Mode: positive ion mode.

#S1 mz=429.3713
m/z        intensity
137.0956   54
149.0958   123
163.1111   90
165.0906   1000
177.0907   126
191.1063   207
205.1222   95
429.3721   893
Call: Ion formula C29H49O2+; adduct and structure open. Likely class: Prenol lipids. Confidence 0.98. Elutes at 20.2 min.
Assigned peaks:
429.3721 C29H49O2+ precursor
205.1222 C13H17O2+
191.1063 C12H15O2+
177.0907 C11H13O2+
165.0906 C10H13O2+
163.1111 C11H15O+
149.0958 C10H13O+
137.0956 C9H13O+

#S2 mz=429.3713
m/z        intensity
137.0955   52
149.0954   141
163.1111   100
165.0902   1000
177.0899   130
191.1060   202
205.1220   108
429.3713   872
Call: Ion formula C29H49O2+; adduct and structure open. Likely class: Prenol lipids. Confidence 0.98. Elutes at 20.2 min.
Possible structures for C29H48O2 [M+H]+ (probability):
Cc1c(C)c2c(c(C)c1O)CCC(C)(C=CCC(C)CCCC(C)CCCC(C)C)O2, p=0.26
something else, p=0.74
Assigned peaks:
429.3713 C29H49O2+ precursor
205.1220 C13H17O2+
191.1060 C12H15O2+
177.0899 C11H13O2+
165.0902 C10H13O2+
163.1111 C11H15O+
149.0954 C10H13O+
137.0955 C9H13O+

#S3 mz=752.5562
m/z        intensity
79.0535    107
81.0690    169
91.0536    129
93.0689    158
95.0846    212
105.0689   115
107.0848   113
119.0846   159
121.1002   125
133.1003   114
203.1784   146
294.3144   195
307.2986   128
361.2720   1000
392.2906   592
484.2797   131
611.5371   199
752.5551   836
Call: Ion C43H79NO7P+, likely [M+H]+ of C43H78NO7P; structure open. Likely class: Glycerophospholipids. Confidence 0.92. Elutes at 20.3 min.
Assigned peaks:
752.5551 C43H79NO7P+ precursor
611.5371 C41H71O3+ (loss of C2H8NO4P)
484.2797 C25H43NO6P+
392.2906 C20H43NO4P+
361.2720 C23H37O3+
307.2986 C21H39O+
294.3144 C20H40N+
203.1784 C15H23+
133.1003 C10H13+
121.1002 C9H13+
119.0846 C9H11+
107.0848 C8H11+
105.0689 C8H9+
95.0846 C7H11+
93.0689 C7H9+
91.0536 C7H7+
81.0690 C6H9+
79.0535 C6H7+

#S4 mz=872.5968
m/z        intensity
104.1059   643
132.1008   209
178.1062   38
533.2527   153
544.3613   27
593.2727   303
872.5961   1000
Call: No confident match or formula. Elutes at 20.3 min.

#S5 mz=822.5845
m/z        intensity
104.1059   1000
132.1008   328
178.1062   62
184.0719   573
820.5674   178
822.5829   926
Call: No annotation. Elutes at 20.4 min.

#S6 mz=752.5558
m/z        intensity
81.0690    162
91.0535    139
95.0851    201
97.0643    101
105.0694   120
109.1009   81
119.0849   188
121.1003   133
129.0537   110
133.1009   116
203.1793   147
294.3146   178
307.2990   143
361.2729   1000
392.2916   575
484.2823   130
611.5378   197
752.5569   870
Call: Ion C43H79NO7P+, likely [M+H]+ of C43H78NO7P; structure open. Likely class: Glycerophospholipids. Confidence 0.92. Elutes at 20.7 min.
Assigned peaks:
752.5569 C43H79NO7P+ precursor
611.5378 C41H71O3+ (loss of C2H8NO4P)
484.2823 C25H43NO6P+
392.2916 C20H43NO4P+
361.2729 C23H37O3+
307.2990 C21H39O+
294.3146 C20H40N+
203.1793 C15H23+
133.1009 C10H13+
129.0537 C6H9O3+
121.1003 C9H13+
119.0849 C9H11+
109.1009 C8H13+
105.0694 C8H9+
97.0643 C6H9O+
95.0851 C7H11+
91.0535 C7H7+
81.0690 C6H9+

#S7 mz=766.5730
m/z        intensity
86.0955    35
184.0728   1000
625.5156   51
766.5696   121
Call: Ion formula C44H81NO7P+; adduct and structure open. Likely class: Glycerophospholipids. Confidence 1.00. Elutes at 20.7 min.

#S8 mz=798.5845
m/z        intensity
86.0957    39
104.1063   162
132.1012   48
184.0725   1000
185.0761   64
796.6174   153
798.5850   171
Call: Unknown. Elutes at 20.8 min.

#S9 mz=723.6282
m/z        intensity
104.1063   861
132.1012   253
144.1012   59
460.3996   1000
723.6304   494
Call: No annotation. Elutes at 20.8 min.

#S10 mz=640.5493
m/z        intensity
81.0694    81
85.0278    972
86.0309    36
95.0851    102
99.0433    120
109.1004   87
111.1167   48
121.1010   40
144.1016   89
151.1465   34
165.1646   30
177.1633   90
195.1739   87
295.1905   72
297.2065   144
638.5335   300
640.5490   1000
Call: Precursor ion composition C38H74NO6+; no structure assigned. Elutes at 20.9 min.
Assigned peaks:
640.5490 C38H74NO6+ precursor
297.2065 C17H29O4+
295.1905 C17H27O4+
195.1739 C13H23O+
177.1633 C13H21+
121.1010 C9H13+
111.1167 C8H15+
109.1004 C8H13+
99.0433 C5H7O2+
95.0851 C7H11+
85.0278 C4H5O2+
81.0694 C6H9+

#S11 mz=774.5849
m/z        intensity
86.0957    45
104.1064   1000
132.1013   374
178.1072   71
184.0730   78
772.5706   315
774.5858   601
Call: Tentative composition C46H80NO8+. Elutes at 20.9 min.
Assigned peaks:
774.5858 C46H80NO8+ precursor
178.1072 C7H16NO4+
132.1013 C6H14NO2+
104.1064 C5H14NO+
86.0957 C5H12N+

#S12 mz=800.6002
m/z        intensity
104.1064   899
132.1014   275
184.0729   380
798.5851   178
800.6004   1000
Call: Not annotated. Elutes at 20.9 min.

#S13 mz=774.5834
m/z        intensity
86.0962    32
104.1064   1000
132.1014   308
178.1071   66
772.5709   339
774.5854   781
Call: Tentative composition C46H80NO8+. Elutes at 20.9 min.
Assigned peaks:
774.5854 C46H80NO8+ precursor
178.1071 C7H16NO4+
132.1014 C6H14NO2+
104.1064 C5H14NO+

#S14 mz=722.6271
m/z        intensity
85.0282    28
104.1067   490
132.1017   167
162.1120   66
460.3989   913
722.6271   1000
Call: Precursor ion composition C44H84NO6+; no structure assigned. Elutes at 21.0 min.
Assigned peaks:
722.6271 C44H84NO6+ precursor
460.3989 C26H54NO5+
162.1120 C7H16NO3+

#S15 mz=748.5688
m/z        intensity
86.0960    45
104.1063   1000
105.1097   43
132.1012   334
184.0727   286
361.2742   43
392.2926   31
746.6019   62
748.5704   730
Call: Tentative composition C44H78NO8+. Elutes at 21.0 min.
Assigned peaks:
748.5704 C44H78NO8+ precursor
361.2742 C23H37O3+
132.1012 C6H14NO2+
104.1063 C5H14NO+
86.0960 C5H12N+

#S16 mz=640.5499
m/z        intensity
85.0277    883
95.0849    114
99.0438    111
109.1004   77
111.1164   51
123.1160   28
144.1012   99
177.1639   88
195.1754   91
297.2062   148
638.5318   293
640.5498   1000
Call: Level 4: C38H74NO6+. Elutes at 21.1 min.
Assigned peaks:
640.5498 C38H74NO6+ precursor
297.2062 C17H29O4+
177.1639 C13H21+
111.1164 C8H15+
109.1004 C8H13+
99.0438 C5H7O2+
95.0849 C7H11+
85.0277 C4H5O2+

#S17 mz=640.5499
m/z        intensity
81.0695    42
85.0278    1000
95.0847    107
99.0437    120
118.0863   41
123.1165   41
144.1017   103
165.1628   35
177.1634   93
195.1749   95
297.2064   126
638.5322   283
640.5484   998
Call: The ion is best explained as C38H74NO6+. Elutes at 21.1 min.
Assigned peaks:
640.5484 C38H74NO6+ precursor
297.2064 C17H29O4+
177.1634 C13H21+
123.1165 C9H15+
99.0437 C5H7O2+
95.0847 C7H11+
85.0278 C4H5O2+
81.0695 C6H9+

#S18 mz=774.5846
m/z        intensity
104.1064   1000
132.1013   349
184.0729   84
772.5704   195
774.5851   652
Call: Tentative composition C46H80NO8+. Elutes at 21.1 min.
Assigned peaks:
774.5851 C46H80NO8+ precursor
132.1013 C6H14NO2+
104.1064 C5H14NO+

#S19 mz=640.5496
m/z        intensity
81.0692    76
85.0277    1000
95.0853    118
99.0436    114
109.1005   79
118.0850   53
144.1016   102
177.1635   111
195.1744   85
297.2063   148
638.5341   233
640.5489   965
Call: Formula only (level 4): ion C38H74NO6+; adduct uncertain. Elutes at 21.1 min.
Assigned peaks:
640.5489 C38H74NO6+ precursor
297.2063 C17H29O4+
195.1744 C13H23O+
177.1635 C13H21+
109.1005 C8H13+
99.0436 C5H7O2+
95.0853 C7H11+
85.0277 C4H5O2+
81.0692 C6H9+

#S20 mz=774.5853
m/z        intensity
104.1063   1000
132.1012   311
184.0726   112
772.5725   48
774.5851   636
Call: Tentative composition C46H80NO8+. Elutes at 21.2 min.
Assigned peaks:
774.5851 C46H80NO8+ precursor
132.1012 C6H14NO2+
104.1063 C5H14NO+

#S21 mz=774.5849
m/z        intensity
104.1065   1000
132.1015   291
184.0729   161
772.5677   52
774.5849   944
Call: Tentative composition C46H80NO8+. Elutes at 21.3 min.
Assigned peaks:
774.5849 C46H80NO8+ precursor
132.1015 C6H14NO2+
104.1065 C5H14NO+

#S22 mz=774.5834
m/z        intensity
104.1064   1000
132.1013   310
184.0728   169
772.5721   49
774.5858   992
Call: Tentative composition C46H80NO8+. Elutes at 21.3 min.
Assigned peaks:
774.5858 C46H80NO8+ precursor
132.1013 C6H14NO2+
104.1064 C5H14NO+

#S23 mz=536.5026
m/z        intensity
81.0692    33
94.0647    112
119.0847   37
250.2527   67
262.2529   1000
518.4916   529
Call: Ion C34H66NO3+, likely [M+H]+ of C34H65NO3; structure open. Confidence 1.00. Elutes at 21.3 min.
Assigned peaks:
518.4916 C34H64NO2+ (loss of H2O)
262.2529 C18H32N+
250.2527 C17H32N+
94.0647 C6H8N+

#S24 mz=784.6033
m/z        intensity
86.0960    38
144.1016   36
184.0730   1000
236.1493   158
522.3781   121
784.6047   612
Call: DGTS or DGTA betaine lipid; DGTS 38:6; C48H81NO7; [M+H]+. Elutes at 21.8 min.
Assigned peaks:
784.6047 C48H82NO7+ precursor
522.3781 C30H52NO6+
236.1493 C10H22NO5+

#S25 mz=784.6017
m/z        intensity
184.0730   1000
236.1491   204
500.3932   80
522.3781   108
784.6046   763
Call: Not annotated. Elutes at 21.9 min.

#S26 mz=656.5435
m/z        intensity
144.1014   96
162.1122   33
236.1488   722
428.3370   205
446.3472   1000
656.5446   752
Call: DGTS or DGTA betaine lipid; DGTS 28:0; C38H73NO7; [M+H]+. Elutes at 21.9 min.
Assigned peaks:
656.5446 C38H74NO7+ precursor
446.3472 C24H48NO6+
428.3370 C24H46NO5+
236.1488 C10H22NO5+
144.1014 C7H14NO2+

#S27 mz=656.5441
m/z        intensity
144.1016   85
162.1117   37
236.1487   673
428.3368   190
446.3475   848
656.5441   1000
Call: Lipid: DGTS 28:0 (C38H73NO7, [M+H]+). Elutes at 21.9 min.
Assigned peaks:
656.5441 C38H74NO7+ precursor
446.3475 C24H48NO6+
428.3368 C24H46NO5+
236.1487 C10H22NO5+
162.1117 C7H16NO3+
144.1016 C7H14NO2+

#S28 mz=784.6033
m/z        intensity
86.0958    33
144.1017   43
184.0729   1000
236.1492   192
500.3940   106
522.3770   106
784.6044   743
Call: Fragments are those of a DGTS or DGTA betaine lipid. Mass fits DGTS 38:6, C48H81NO7, as [M+H]+. Elutes at 21.9 min.
Assigned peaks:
784.6044 C48H82NO7+ precursor
522.3770 C30H52NO6+
500.3940 C28H54NO6+
236.1492 C10H22NO5+
144.1017 C7H14NO2+

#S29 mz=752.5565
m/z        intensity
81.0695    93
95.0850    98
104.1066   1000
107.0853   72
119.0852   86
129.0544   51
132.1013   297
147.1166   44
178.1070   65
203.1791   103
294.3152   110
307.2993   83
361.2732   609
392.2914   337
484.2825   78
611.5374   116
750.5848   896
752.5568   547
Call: Ion C43H79NO7P+, likely [M+H]+ of C43H78NO7P; structure open. Likely class: Glycerophospholipids. Confidence 0.97. Elutes at 21.9 min.
Assigned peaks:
752.5568 C43H79NO7P+ precursor
611.5374 C41H71O3+ (loss of C2H8NO4P)
484.2825 C25H43NO6P+
392.2914 C20H43NO4P+
361.2732 C23H37O3+
307.2993 C21H39O+
294.3152 C20H40N+
203.1791 C15H23+
178.1070 C7H16NO4+
147.1166 C11H15+
132.1013 C6H14NO2+
129.0544 C6H9O3+
119.0852 C9H11+
107.0853 C8H11+
104.1066 C5H14NO+
95.0850 C7H11+
81.0695 C6H9+

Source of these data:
Species: Orbicella faveolata
MS platform: impact II
Preparation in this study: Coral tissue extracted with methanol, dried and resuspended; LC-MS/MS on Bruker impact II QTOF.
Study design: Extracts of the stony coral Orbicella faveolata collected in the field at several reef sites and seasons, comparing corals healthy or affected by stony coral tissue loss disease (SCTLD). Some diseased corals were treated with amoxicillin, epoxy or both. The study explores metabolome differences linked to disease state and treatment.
Material: coral tissue extract
Health: healthy (SCTLD absent)
Time: Fall
Setting: ECA
Project: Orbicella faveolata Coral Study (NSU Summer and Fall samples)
